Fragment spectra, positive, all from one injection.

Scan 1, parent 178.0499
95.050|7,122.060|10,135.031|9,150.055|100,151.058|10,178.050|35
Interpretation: The ion is C9H8NO3+. (p = 1.00). RT = 2.2 min.
Annotated peaks: 95.050 = C6H7O+ | 122.060 = C7H8NO+ | 150.055 = C8H8NO2+ | 178.050 = C9H8NO3+ (precursor)

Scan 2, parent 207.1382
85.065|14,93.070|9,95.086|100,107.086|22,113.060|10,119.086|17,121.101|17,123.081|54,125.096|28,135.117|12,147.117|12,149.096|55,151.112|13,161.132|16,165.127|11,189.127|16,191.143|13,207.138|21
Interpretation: The ion is C13H19O2+. (p = 1.00). RT = 2.2 min.
Annotated peaks: 85.065 = C5H9O+ | 93.070 = C7H9+ | 95.086 = C7H11+ | 107.086 = C8H11+ | 113.060 = C6H9O2+ | 119.086 = C9H11+ | 121.101 = C9H13+ | 123.081 = C8H11O+ | 125.096 = C8H13O+ | 135.117 = C10H15+ | 147.117 = C11H15+ | 149.096 = C10H13O+ | 151.112 = C10H15O+ | 161.132 = C12H17+ | 165.127 = C11H17O+ | 189.127 = C13H17O+ | 207.138 = C13H19O2+ (precursor)

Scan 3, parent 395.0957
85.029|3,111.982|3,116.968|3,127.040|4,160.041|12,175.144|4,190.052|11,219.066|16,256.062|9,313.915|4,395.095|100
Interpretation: No confident match or formula. RT = 2.2 min

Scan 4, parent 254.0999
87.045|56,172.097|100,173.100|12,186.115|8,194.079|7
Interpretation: Likely formula C10H17NO5 ([M+Na]+, ion C10H17NNaO5+). Likely class: Carboxylic acids and derivatives. This ion alone may not settle the call. (p = 0.91). RT = 2.2 min.
Annotated peaks: 87.045 = C4H7O2+ | 172.097 = C8H14NO3+ | 194.079 = C8H13NNaO3+

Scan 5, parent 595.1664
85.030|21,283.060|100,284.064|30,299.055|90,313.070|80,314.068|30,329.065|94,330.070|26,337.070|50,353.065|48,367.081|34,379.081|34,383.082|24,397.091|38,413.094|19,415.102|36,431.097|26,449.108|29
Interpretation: The ion is C27H31O15+. Likely class: Flavonoids. (p = 1.00). RT = 2.2 min.
Annotated peaks: 283.060 = C16H11O5+ | 299.055 = C16H11O6+ | 313.070 = C17H13O6+ | 329.065 = C17H13O7+ | 367.081 = C20H15O7+ | 383.082 = C13H19O13+ | 413.094 = C14H21O14+ | 415.102 = C21H19O9+ | 449.108 = C21H21O11+

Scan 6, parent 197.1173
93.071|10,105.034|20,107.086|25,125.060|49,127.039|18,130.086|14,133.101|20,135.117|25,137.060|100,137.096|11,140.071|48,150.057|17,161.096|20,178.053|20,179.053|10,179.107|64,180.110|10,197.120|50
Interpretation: The ion is C11H17O3+. (p = 1.00). RT = 2.2 min.
Annotated peaks: 93.071 = C7H9+ | 105.034 = C7H5O+ | 107.086 = C8H11+ | 125.060 = C7H9O2+ | 127.039 = C6H7O3+ | 133.101 = C10H13+ | 135.117 = C10H15+ | 137.060 = C8H9O2+ | 137.096 = C9H13O+ | 161.096 = C11H13O+ | 179.107 = C11H15O2+

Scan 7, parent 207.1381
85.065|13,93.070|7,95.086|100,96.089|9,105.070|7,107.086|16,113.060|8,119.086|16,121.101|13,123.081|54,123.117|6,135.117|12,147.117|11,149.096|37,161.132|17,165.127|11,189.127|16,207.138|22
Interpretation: The ion is C13H19O2+. (p = 1.00). RT = 2.3 min.
Annotated peaks: 85.065 = C5H9O+ | 93.070 = C7H9+ | 95.086 = C7H11+ | 105.070 = C8H9+ | 107.086 = C8H11+ | 113.060 = C6H9O2+ | 119.086 = C9H11+ | 121.101 = C9H13+ | 123.081 = C8H11O+ | 123.117 = C9H15+ | 135.117 = C10H15+ | 147.117 = C11H15+ | 149.096 = C10H13O+ | 161.132 = C12H17+ | 165.127 = C11H17O+ | 189.127 = C13H17O+ | 207.138 = C13H19O2+ (precursor)

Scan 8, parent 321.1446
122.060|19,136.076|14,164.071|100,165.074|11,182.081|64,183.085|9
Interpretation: The ion is C16H21N2O5+. (p = 0.98). RT = 2.3 min.
Annotated peaks: 122.060 = C7H8NO+ | 136.076 = C8H10NO+ | 164.071 = C9H10NO2+ | 182.081 = C9H12NO3+

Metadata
Sample origin: Zea mays
MS platform: Q-Exactive
This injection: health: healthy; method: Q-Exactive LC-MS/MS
Dataset: 3D-Maize I
